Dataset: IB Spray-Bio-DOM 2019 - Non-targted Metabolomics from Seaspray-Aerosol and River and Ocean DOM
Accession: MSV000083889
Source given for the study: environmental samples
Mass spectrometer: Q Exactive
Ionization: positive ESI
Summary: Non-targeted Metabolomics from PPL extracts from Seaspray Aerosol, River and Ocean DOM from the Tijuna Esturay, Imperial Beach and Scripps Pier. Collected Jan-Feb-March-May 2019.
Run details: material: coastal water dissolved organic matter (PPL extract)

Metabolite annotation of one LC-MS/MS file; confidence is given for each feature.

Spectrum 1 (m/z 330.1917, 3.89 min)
330.1915 ... 1000 "C16H28NO6+ (precursor)", 151.0757 ... 480 "C9H11O2+ (loss of C7H17NO4)", 123.0806 ... 437 "C8H11O+", 270.1706 ... 418 "C14H24NO4+ (loss of C2H4O2)", 85.0286 ... 414 "C4H5O2+", 99.0442 ... 335 "C5H7O2+", 295.1182 ... 149, 169.0865 ... 143 "C9H13O3+ (loss of C7H15NO3)", 253.1077 ... 141 "C13H17O5+ (loss of C3H11NO)", 105.0701 ... 114 "C8H9+", 95.0857 ... 110 "C7H11+", 277.1078 ... 106, 249.1130 ... 104 "C14H17O4+ (loss of C2H11NO2)", 313.1281 ... 84
Assignment: Lipid: CAR 9:2;O2 (C16H27NO6, [M+H]+).

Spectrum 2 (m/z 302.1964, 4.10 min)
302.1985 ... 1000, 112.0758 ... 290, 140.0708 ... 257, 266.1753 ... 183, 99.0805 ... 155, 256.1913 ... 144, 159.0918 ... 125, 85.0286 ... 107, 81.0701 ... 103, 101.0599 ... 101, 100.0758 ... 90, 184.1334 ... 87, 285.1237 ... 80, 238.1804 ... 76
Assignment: Unassigned.

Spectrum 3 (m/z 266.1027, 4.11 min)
130.0500 ... 1000 "C5H8NO3+ (loss of C8H8O2)", 134.0714 ... 574, 91.0543 ... 402 "C7H7+ (loss of C6H9NO5)", 148.0605 ... 365 "C5H10NO4+ (loss of C8H6O)", 84.0446 ... 314 "C4H6NO+ (loss of C9H10O4)", 102.0551 ... 206 "C4H8NO2+ (loss of C9H8O3)", 248.1642 ... 189, 248.1285 ... 100, 266.1015 ... 97 "C13H16NO5+ (precursor)", 220.0970 ... 74 "C12H14NO3+ (loss of CH2O2)", 248.0921 ... 73 "C13H14NO4+ (loss of H2O)", 195.0918 ... 63, 119.0857 ... 54 "C9H11+ (loss of C4H5NO5)", 220.1320 ... 52
Assignment: C13H16NO5+; most likely C13H15NO5 as [M+H]+. No structure assigned. (p = 1.00).
Ranked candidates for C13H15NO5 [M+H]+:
- 0.14 N-Phenylacetylglutamic acid, O=C(O)CCC(NC(=O)Cc1ccccc1)C(=O)O
- 0.86 something else

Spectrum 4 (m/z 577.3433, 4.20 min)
89.0599 ... 1000 "C4H9O2+", 133.0861 ... 772 "C6H13O3+", 177.1123 ... 182 "C8H17O4+", 101.0599 ... 137 "C5H9O2+", 87.0443 ... 116 "C4H7O2+", 145.0862 ... 102 "C7H13O3+"
Assignment: The ion is C25H53O14+. (p = 0.95)

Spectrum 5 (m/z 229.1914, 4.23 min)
173.1651 ... 1000 "C9H21N2O+ (loss of C3H4O)", 100.1122 ... 855 "C6H14N+ (loss of C6H11NO2)", 156.1386 ... 527 "C9H18NO+ (loss of C3H7NO)", 229.1914 ... 380 "C12H25N2O2+ (precursor)", 211.1808 ... 57 "C12H23N2O+ (loss of H2O)", 86.0602 ... 49 "C4H8NO+ (loss of C8H17NO)", 117.1387 ... 49 "C6H17N2+ (loss of C6H8O2)"
Assignment: The ion is C12H25N2O2+. (p = 1.00)

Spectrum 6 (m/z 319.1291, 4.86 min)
319.1298 ... 1000 "C16H19N2O5+ (precursor)", 257.1288 ... 497 "C15H17N2O2+ (loss of CH2O3)", 229.1341 ... 456 "C14H17N2O+ (loss of C2H2O4)", 301.1190 ... 358 "C16H17N2O4+ (loss of H2O)", 284.0922 ... 222 "C16H14NO4+ (loss of H2O + NH3)", 182.0450 ... 196 "C8H8NO4+ (loss of C8H11NO)", 273.1241 ... 133 "C15H17N2O3+ (loss of CH2O2)", 138.0915 ... 125 "C8H12NO+ (loss of C8H7NO4)", 283.1083 ... 114 "C16H15N2O3+ (loss of 2 H2O)", 301.1541 ... 112, 163.0730 ... 83, 255.1143 ... 81, 301.2192 ... 50, 115.0756 ... 48 "C6H11O2+"
Assignment: The ion is C16H19N2O5+. (p = 0.98)

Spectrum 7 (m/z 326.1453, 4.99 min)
117.0549 ... 1000 "C5H9O3+", 129.0549 ... 958 "C6H9O3+ (loss of C6H15NO6)", 219.0868 ... 242 "C9H15O6+ (loss of C3H9NO3)", 131.0705 ... 141 "C6H11O3+ (loss of C6H13NO6)", 101.0600 ... 129 "C5H9O2+", 103.0392 ... 111 "C4H7O3+", 115.0757 ... 79 "C6H11O2+", 117.0912 ... 78 "C6H13O2+", 309.1932 ... 72, 308.1528 ... 65, 87.0443 ... 58 "C4H7O2+", 291.1238 ... 57, 175.0971 ... 55 "C8H15O4+ (loss of C4H9NO5)", 99.0443 ... 47 "C5H7O2+"
Assignment: C12H24NO9+; most likely C12H20O9 as [M+NH4]+. No structure assigned. (p = 0.96).
Ranked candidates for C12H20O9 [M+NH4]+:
- 0.31 methyl 2-[2,3-bis(2-methoxy-2-oxoethoxy)propoxy]acetate, COC(=O)COCC(COCC(=O)OC)OCC(=O)OC
- 0.06 2,3-bis(acetyloxymethoxy)propoxymethyl acetate, CC(=O)OCOCC(COCOC(C)=O)OCOC(C)=O
- 0.04 2,3-bis(2-hydroxypropanoyloxy)propyl 2-hydroxypropanoate, CC(O)C(=O)OCC(COC(=O)C(C)O)OC(=O)C(C)O
- 0.59 something else

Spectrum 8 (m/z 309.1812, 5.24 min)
126.0915 ... 1000 "C7H12NO+ (loss of C9H13NO3)", 291.1707 ... 552 "C16H23N2O3+ (loss of H2O)", 166.0865 ... 331 "C9H12NO2+ (loss of C7H13NO2)", 131.0704 ... 328 "C6H11O3+ (loss of C10H14N2O)", 83.0858 ... 307 "C6H11+", 117.0912 ... 279 "C6H13O2+ (loss of C10H12N2O2)", 117.0548 ... 227 "C5H9O3+ (loss of C11H16N2O)", 309.1818 ... 186 "C16H25N2O4+ (precursor)", 87.0443 ... 82 "C4H7O2+", 245.1175 ... 81 "C15H17O3+ (loss of CH8N2O)", 99.0807 ... 77 "C6H11O+", 81.0701 ... 71 "C6H9+", 115.0755 ... 70 "C6H11O2+ (loss of C10H14N2O2)", 291.1243 ... 70
Assignment: The ion is C16H25N2O4+. (p = 0.95)

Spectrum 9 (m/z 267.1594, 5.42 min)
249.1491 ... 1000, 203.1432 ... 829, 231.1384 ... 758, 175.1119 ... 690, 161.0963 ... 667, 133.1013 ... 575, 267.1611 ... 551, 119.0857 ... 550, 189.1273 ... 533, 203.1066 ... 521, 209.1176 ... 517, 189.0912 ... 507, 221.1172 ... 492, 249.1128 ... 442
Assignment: Unknown.

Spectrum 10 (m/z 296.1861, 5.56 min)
147.0806 ... 1000 "C10H11O+ (loss of C6H15NO3)", 132.1020 ... 239 "C6H14NO2+ (loss of C10H12O2)", 191.1068 ... 221 "C12H15O2+ (loss of C4H11NO2)", 296.1880 ... 106 "C16H26NO4+ (precursor)", 87.0442 ... 101 "C4H7O2+", 131.0704 ... 57 "C6H11O3+ (loss of C10H15NO)", 251.1857 ... 49, 145.0860 ... 43 "C7H13O3+ (loss of C9H13NO)", 89.0598 ... 41
Assignment: C16H26NO4+; most likely C16H25NO4 as [M+H]+. No structure assigned. (p = 0.88).
Ranked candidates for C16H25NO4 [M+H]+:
- 0.19 Cc1cc(C)c(C(=O)OCCN(CCO)CCO)c(C)c1 (in silico)
- 0.81 something else

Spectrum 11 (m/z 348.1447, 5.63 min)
295.0970 ... 1000 "C18H15O4+ (loss of 2 H2O + NH3)", 267.1020 ... 373 "C17H15O3+ (loss of CH7NO3)", 249.0915 ... 140 "C17H13O2+ (loss of CH9NO4)", 313.1059 ... 71, 221.0969 ... 69 "C16H13O+ (loss of C2H9NO5)", 277.0861 ... 43 "C18H13O3+ (loss of H9NO3)"
Assignment: C18H22NO6+; most likely C18H18O6 as [M+NH4]+. No structure assigned. (p = 0.98).
Ranked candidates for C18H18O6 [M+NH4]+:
- 0.09 O=C(O)CCc1ccc(O)c(-c2cc(CCC(=O)O)ccc2O)c1
- 0.04 2,2-bis(3-hydroxyphenyl)hexanedioic acid, O=C(O)CCCC(C(=O)O)(c1cccc(O)c1)c1cccc(O)c1
- 0.03 O=C(O)CCc1cccc(O)c1-c1c(O)cccc1CCC(=O)O (in silico)
- 0.84 something else

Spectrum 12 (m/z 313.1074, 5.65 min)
295.0967 ... 1000 "C18H15O4+ (loss of H2O)", 267.1017 ... 688 "C17H15O3+ (loss of CH2O2)", 249.0914 ... 361 "C17H13O2+ (loss of CH2O2 + H2O)", 221.0974 ... 211 "C16H13O+ (loss of C2H4O4)", 120.0809 ... 152, 225.0915 ... 98 "C15H13O2+ (loss of C3H4O3)", 277.0850 ... 94, 295.2022 ... 83, 107.0493 ... 65 "C7H7O+", 207.0806 ... 56 "C15H11O+ (loss of C3H6O4)", 217.1227 ... 54, 277.1445 ... 53, 203.1062 ... 53, 119.0856 ... 50 "C9H11+ (loss of C9H6O5)"
Assignment: Level 4: C18H16O5 | [M+H]+.

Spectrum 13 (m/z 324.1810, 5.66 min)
147.0807 ... 1000 "C10H11O+ (loss of C7H15NO4)", 117.0548 ... 548 "C5H9O3+", 160.0971 ... 192 "C7H14NO3+ (loss of C10H12O2)", 191.1069 ... 146 "C12H15O2+ (loss of C5H11NO3)", 115.0756 ... 140 "C6H11O2+", 324.1822 ... 82 "C17H26NO5+ (precursor)", 100.0758 ... 71 "C5H10NO+", 131.0705 ... 69 "C6H11O3+ (loss of C11H15NO2)", 87.0443 ... 69 "C4H7O2+", 119.0857 ... 48 "C9H11+", 129.0912 ... 46 "C7H13O2+ (loss of C10H13NO3)", 161.0812 ... 46 "C7H13O4+ (loss of C10H13NO)", 85.0650 ... 41 "C5H9O+"
Assignment: The ion is C17H26NO5+. (p = 0.94)

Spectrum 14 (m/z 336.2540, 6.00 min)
336.2527 ... 1000 "C20H34NO3+ (precursor)", 301.2169 ... 861 "C20H29O2+ (loss of H2O + NH3)", 255.2113 ... 684 "C19H27+ (loss of CH7NO3)", 283.2063 ... 198 "C20H27O+ (loss of 2 H2O + NH3)", 318.2061 ... 178, 219.1385 ... 149 "C14H19O2+ (loss of C6H15NO)", 145.1015 ... 129 "C11H13+ (loss of C9H21NO3)", 147.1170 ... 127 "C11H15+ (loss of C9H19NO3)", 318.1706 ... 122, 205.1226 ... 116 "C13H17O2+ (loss of C7H17NO)", 109.1015 ... 109 "C8H13+", 191.1073 ... 108 "C12H15O2+ (loss of C8H19NO)", 121.1014 ... 106 "C9H13+", 159.1171 ... 101 "C12H15+ (loss of C8H19NO3)"
Assignment: The ion is C20H34NO3+. (p = 1.00)

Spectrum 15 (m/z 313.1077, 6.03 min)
295.0971 ... 1000 "C18H15O4+ (loss of H2O)", 277.0865 ... 899 "C18H13O3+ (loss of 2 H2O)", 107.0493 ... 495 "C7H7O+", 249.0915 ... 323 "C17H13O2+ (loss of CH2O2 + H2O)", 231.0815 ... 183 "C17H11O+ (loss of CH6O4)", 259.0759 ... 163 "C18H11O2+ (loss of 3 H2O)", 115.0756 ... 122 "C6H11O2+ (loss of C12H6O3)", 313.1049 ... 93 "C18H17O5+ (precursor)", 221.0969 ... 92 "C16H13O+ (loss of C2H4O4)", 217.1230 ... 86, 103.0756 ... 77, 119.0858 ... 77 "C9H11+ (loss of C9H6O5)", 93.0701 ... 75 "C7H9+", 95.0857 ... 73 "C7H11+"
Assignment: The ion is C18H17O5+. (p = 1.00)

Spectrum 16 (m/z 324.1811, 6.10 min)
85.0287 ... 1000 "C4H5O2+", 324.1823 ... 564 "C17H26NO5+ (precursor)", 163.0757 ... 199 "C10H11O2+ (loss of C7H15NO3)", 131.0706 ... 193 "C6H11O3+ (loss of C11H15NO2)", 117.0548 ... 186 "C5H9O3+", 265.1075 ... 158 "C14H17O5+ (loss of C3H9N)", 181.0862 ... 142 "C10H13O3+ (loss of C7H13NO2)", 132.0738 ... 121, 115.0756 ... 118 "C6H11O2+", 135.0806 ... 117 "C9H11O+ (loss of C8H15NO4)", 306.1729 ... 99, 292.1191 ... 78, 306.2089 ... 71, 292.1543 ... 71 "C16H22NO4+ (loss of CH4O)"
Assignment: The ion is C17H26NO5+. (p = 0.99)

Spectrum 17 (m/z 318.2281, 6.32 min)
106.0865 ... 1000 "C4H12NO2+", 300.2179 ... 737 "C16H30NO4+ (loss of H2O)", 88.0759 ... 595 "C4H10NO+", 257.1753 ... 217 "C14H25O4+ (loss of C2H7NO)", 163.1485 ... 91 "C12H19+ (loss of C4H13NO5)", 238.2535 ... 82, 81.0702 ... 81 "C6H9+", 121.1014 ... 69 "C9H13+ (loss of C7H19NO5)", 95.0857 ... 64 "C7H11+", 93.0701 ... 57 "C7H9+", 107.0858 ... 54 "C8H11+", 258.1151 ... 53, 300.1653 ... 53, 300.1289 ... 51
Assignment: C16H32NO5+; most likely C16H31NO5 as [M+H]+. No structure assigned. (p = 0.93)

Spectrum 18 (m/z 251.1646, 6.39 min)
251.1647 ... 1000 "C15H23O3+ (precursor)", 95.0857 ... 983 "C7H11+ (loss of C8H12O3)", 233.1542 ... 921 "C15H21O2+ (loss of H2O)", 81.0702 ... 851 "C6H9+ (loss of C9H14O3)", 233.1179 ... 683, 145.1015 ... 678 "C11H13+ (loss of C4H10O3)", 109.1014 ... 651 "C8H13+ (loss of C7H10O3)", 205.1228 ... 639 "C13H17O2+ (loss of C2H6O)", 191.1069 ... 638 "C12H15O2+ (loss of C3H8O)", 159.1172 ... 609 "C12H15+ (loss of C3H8O3)", 107.0857 ... 599 "C8H11+ (loss of C7H12O3)", 93.0701 ... 578 "C7H9+ (loss of C8H14O3)", 173.1329 ... 526 "C13H17+ (loss of C2H6O3)", 121.1014 ... 525 "C9H13+ (loss of C6H10O3)"
Assignment: Level 3: related to the [M+H-H2O]+ ion of artemisinin, CC1CCC2C(C)C(=O)OC3OC4(C)CCC1C32OO4, with +H2 -O (-13.9793 Da). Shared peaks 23, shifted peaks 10. Ion formula C15H23O3+. The link is tentative.

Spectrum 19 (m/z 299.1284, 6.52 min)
267.1016 ... 1000 "C17H15O3+ (loss of CH4O)", 225.0918 ... 570 "C15H13O2+ (loss of C3H6O2)", 249.0915 ... 468 "C17H13O2+ (loss of CH6O2)", 107.0493 ... 320 "C7H7O+ (loss of C11H12O3)", 221.0967 ... 301 "C16H13O+ (loss of C2H6O3)", 221.1178 ... 234, 203.1068 ... 227 "C13H15O2+ (loss of C5H4O2)", 133.1014 ... 216 "C10H13+ (loss of C8H6O4)", 107.0858 ... 213 "C8H11+ (loss of C10H8O4)", 119.0858 ... 203 "C9H11+ (loss of C9H8O4)", 147.1171 ... 202 "C11H15+ (loss of C7H4O4)", 121.1014 ... 195 "C9H13+ (loss of C9H6O4)", 81.0702 ... 194 "C6H9+", 299.1305 ... 177 "C18H19O4+ (precursor)"
Assignment: The ion is C18H19O4+. (p = 0.99)

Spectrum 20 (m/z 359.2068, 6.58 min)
121.0650 ... 1000 "C8H9O+", 359.2054 ... 813 "C18H31O7+ (precursor)", 89.0599 ... 440 "C4H9O2+", 93.0701 ... 371 "C7H9+", 165.0913 ... 369 "C10H13O2+ (loss of C8H18O5)", 81.0702 ... 350 "C6H9+", 256.2276 ... 326, 95.0857 ... 288 "C7H11+", 109.1013 ... 283 "C8H13+", 107.0856 ... 220 "C8H11+", 121.1013 ... 198 "C9H13+", 133.0861 ... 192 "C6H13O3+", 133.1012 ... 165 "C10H13+", 85.0286 ... 158 "C4H5O2+"
Assignment: C18H31O7+; most likely C18H30O7 as [M+H]+. No structure assigned. (p = 0.94).
Ranked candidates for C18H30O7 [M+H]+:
- 0.44 OCCOCCOCCOCCOCCOCCOc1ccccc1
- 0.03 O=C1CCC2C1CC1OCCOCCOCCOCCOCCOC12
- 0.53 something else

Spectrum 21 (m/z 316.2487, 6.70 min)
249.1853 ... 1000 "C16H25O2+ (loss of CH9NO2)", 316.2486 ... 797 "C17H34NO4+ (precursor)", 121.1013 ... 290 "C9H13+ (loss of C8H21NO4)", 91.0543 ... 250 "C7H7+", 281.2113 ... 195 "C17H29O3+ (loss of H2O + NH3)", 213.1642 ... 153 "C16H21+ (loss of CH13NO4)", 133.1013 ... 148 "C10H13+ (loss of C7H21NO4)", 135.1169 ... 143 "C10H15+ (loss of C7H19NO4)", 107.0856 ... 138 "C8H11+", 231.1748 ... 131 "C16H23O+ (loss of CH11NO3)", 93.0700 ... 124 "C7H9+", 147.1171 ... 114 "C11H15+ (loss of C6H19NO4)", 95.0856 ... 109 "C7H11+", 137.0963 ... 108 "C9H13O+ (loss of C8H21NO3)"
Assignment: C17H34NO4+; most likely C17H30O4 as [M+NH4]+. No structure assigned. (p = 0.93)

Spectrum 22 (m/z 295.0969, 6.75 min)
295.0968 ... 1000 "C18H15O4+ (precursor)", 267.1020 ... 474 "C17H15O3+ (loss of CO)", 249.0914 ... 229 "C17H13O2+ (loss of CH2O2)", 221.0973 ... 129 "C16H13O+ (loss of C2H2O3)", 225.0915 ... 98 "C15H13O2+ (loss of C3H2O2)", 277.0850 ... 73, 217.1227 ... 68, 253.0862 ... 67 "C16H13O3+ (loss of C2H2O)", 277.1440 ... 57, 231.1386 ... 55, 107.0857 ... 49, 209.1171 ... 48, 95.0857 ... 48, 249.1486 ... 44
Assignment: The ion is C18H15O4+. (p = 0.99)

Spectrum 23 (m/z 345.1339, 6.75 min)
295.0969 ... 1000 "C18H15O4+ (loss of CH6O2)", 267.1019 ... 416 "C17H15O3+ (loss of C2H6O3)", 253.0861 ... 204 "C16H13O3+ (loss of C3H8O3)", 249.0913 ... 201 "C17H13O2+ (loss of C2H8O4)", 225.0913 ... 156 "C15H13O2+ (loss of C4H8O4)", 221.0966 ... 103 "C16H13O+ (loss of C3H8O5)", 277.0863 ... 80 "C18H13O3+ (loss of CH8O3)", 172.1698 ... 75
Assignment: C19H21O6+; most likely C19H20O6 as [M+H]+. No structure assigned. (p = 0.82)

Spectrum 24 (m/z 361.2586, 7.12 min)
275.2009 ... 1000 "C18H27O2+ (loss of CH10O4)", 125.0962 ... 750 "C8H13O+", 81.0701 ... 501 "C6H9+", 307.2275 ... 497 "C19H31O3+ (loss of 3 H2O)", 293.2112 ... 487 "C18H29O3+ (loss of CH8O3)", 147.1170 ... 432 "C11H15+", 123.0805 ... 404 "C8H11O+", 95.0856 ... 400 "C7H11+", 121.1013 ... 373 "C9H13+", 107.0856 ... 370 "C8H11+", 119.0856 ... 332 "C9H11+", 99.0805 ... 317 "C6H11O+", 93.0700 ... 316 "C7H9+", 133.1013 ... 313 "C10H13+"
Assignment: C19H37O6+; most likely C19H36O6 as [M+H]+. No structure assigned. (p = 0.98)

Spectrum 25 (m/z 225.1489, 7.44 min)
91.0543 ... 1000 "C7H7+ (loss of C6H14O3)", 109.0649 ... 412 "C7H9O+ (loss of C6H12O2)", 207.1381 ... 357 "C13H19O2+ (loss of H2O)", 193.1224 ... 331 "C12H17O2+ (loss of CH4O)", 165.1276 ... 290 "C11H17O+ (loss of C2H4O2)", 83.0493 ... 265 "C5H7O+ (loss of C8H14O2)", 81.0701 ... 235 "C6H9+ (loss of C7H12O3)", 147.1169 ... 232 "C11H15+ (loss of C2H6O3)", 225.1490 ... 225 "C13H21O3+ (precursor)", 141.0910 ... 212, 133.1013 ... 181 "C10H13+ (loss of C3H8O3)", 97.0649 ... 177 "C6H9O+ (loss of C7H12O2)", 179.1431 ... 152, 105.0700 ... 148 "C8H9+ (loss of C5H12O3)"
Assignment: Formula C13H20O3, ion [M+H]+. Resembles Methyl jasmonate (CCC=CCC1C(=O)CCC1CC(=O)OC) but not peak for peak; possibly an isomer.

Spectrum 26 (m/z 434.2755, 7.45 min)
135.0806 ... 1000 "C9H11O+", 89.0599 ... 555 "C4H9O2+", 179.1069 ... 414 "C11H15O2+", 133.0861 ... 410 "C6H13O3+", 107.0857 ... 172 "C8H11+", 223.1330 ... 134 "C13H19O3+", 417.2490 ... 120 "C21H37O8+ (loss of NH3)", 161.0963 ... 112 "C11H13O+", 177.1127 ... 95 "C8H17O4+", 87.0443 ... 63 "C4H7O2+", 105.0700 ... 51 "C8H9+", 133.0652 ... 45 "C9H9O+", 91.0544 ... 44 "C7H7+", 163.1118 ... 40 "C11H15O+"
Assignment: C21H40NO8+; most likely C21H36O8 as [M+NH4]+. No structure assigned. (p = 0.91)

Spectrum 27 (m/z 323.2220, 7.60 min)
81.0702 ... 1000 "C6H9+", 95.0857 ... 747 "C7H11+", 109.0649 ... 739 "C7H9O+", 107.0857 ... 679 "C8H11+", 121.1013 ... 594 "C9H13+", 93.0700 ... 590 "C7H9+", 119.0858 ... 546 "C9H11+", 109.1013 ... 526 "C8H13+", 305.1751 ... 503, 133.1014 ... 493 "C10H13+ (loss of C9H18O4)", 123.0805 ... 437 "C8H11O+", 291.1961 ... 432, 287.1648 ... 426, 149.0963 ... 393 "C10H13O+ (loss of C9H18O3)"
Assignment: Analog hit: FA 18:3;O2 | [M+H-H2O]+ | delta +30.0106 | +CH2O. (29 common, 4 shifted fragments) That gives C19H31O4+. The scaffold is a hypothesis.

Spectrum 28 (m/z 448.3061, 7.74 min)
412.2854 ... 1000 "C26H38NO3+ (loss of 2 H2O)", 337.2531 ... 767 "C24H33O+ (loss of C2H9NO4)", 319.2425 ... 456 "C24H31+ (loss of C2H11NO5)", 209.1328 ... 324 "C16H17+", 76.0396 ... 252 "C2H6NO2+", 227.1437 ... 237 "C16H19O+", 158.0814 ... 208 "C7H12NO3+", 213.1640 ... 195 "C16H21+", 199.1484 ... 135 "C15H19+", 227.1790 ... 126 "C17H23+", 159.1170 ... 121 "C12H15+", 430.2975 ... 108, 211.1484 ... 101 "C16H19+", 107.0857 ... 93 "C8H11+"
Assignment: The ion is C26H42NO5+. (p = 1.00)

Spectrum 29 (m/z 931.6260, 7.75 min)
412.2855 ... 1000 "C26H38NO3+", 430.2960 ... 480 "C26H40NO4+", 337.2532 ... 450 "C24H33O+", 319.2424 ... 209 "C24H31+", 448.3065 ... 153 "C26H42NO5+", 209.1329 ... 116 "C16H17+", 466.3170 ... 97 "C26H44NO6+", 227.1439 ... 88 "C16H19O+", 158.0815 ... 73 "C7H12NO3+", 76.0396 ... 63 "C2H6NO2+", 227.1799 ... 63 "C17H23+", 213.1640 ... 53 "C16H21+"
Assignment: The ion is C52H87N2O12+. Class: Steroids and steroid derivatives. (p = 1.00).
Ranked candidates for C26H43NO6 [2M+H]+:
- 0.30 glycocholic acid, CC(CCC(=O)NCC(=O)O)C1CCC2C3C(O)CC4CC(O)CCC4(C)C3CC(O)C12C
- 0.08 CC(CCC(=O)NCC(=O)O)C1CCC2C3(O)CCC4CC(O)CCC4(C)C3CC(O)C12C
- 0.05 glycohyocholic acid, CC(CCC(=O)NCC(=O)O)C1CCC2C3C(O)C(O)C4CC(O)CCC4(C)C3CCC12C
- 0.57 something else

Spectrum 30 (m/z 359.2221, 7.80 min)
147.0805 ... 1000 "C10H11O+", 121.0649 ... 960 "C8H9O+", 173.0962 ... 714 "C12H13O+ (loss of C10H18O3)", 267.1745 ... 536 "C19H23O+ (loss of C3H8O3)", 133.1012 ... 385 "C10H13+", 295.2058 ... 273 "C21H27O+ (loss of CH2O2 + H2O)", 171.0805 ... 227 "C12H11O+ (loss of C10H20O3)", 107.0856 ... 214 "C8H11+", 207.1381 ... 211, 323.2007 ... 138 "C22H27O2+ (loss of 2 H2O)", 161.0962 ... 135 "C11H13O+ (loss of C11H18O3)", 187.1118 ... 120 "C13H15O+ (loss of C9H16O3)", 161.1325 ... 118 "C12H17+ (loss of C10H14O4)", 159.0806 ... 115 "C11H11O+"
Assignment: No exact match. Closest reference: prednisolone, CC12C=CC(=O)C=C1CCC1C2C(O)CC2(C)C1CCC2(O)C(=O)CO ([M+H-H2O]+ 343.1904), shifted by +16.0313 (+CH4). 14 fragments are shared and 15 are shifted. Ion formula C22H31O4+. The scaffold is a hypothesis.
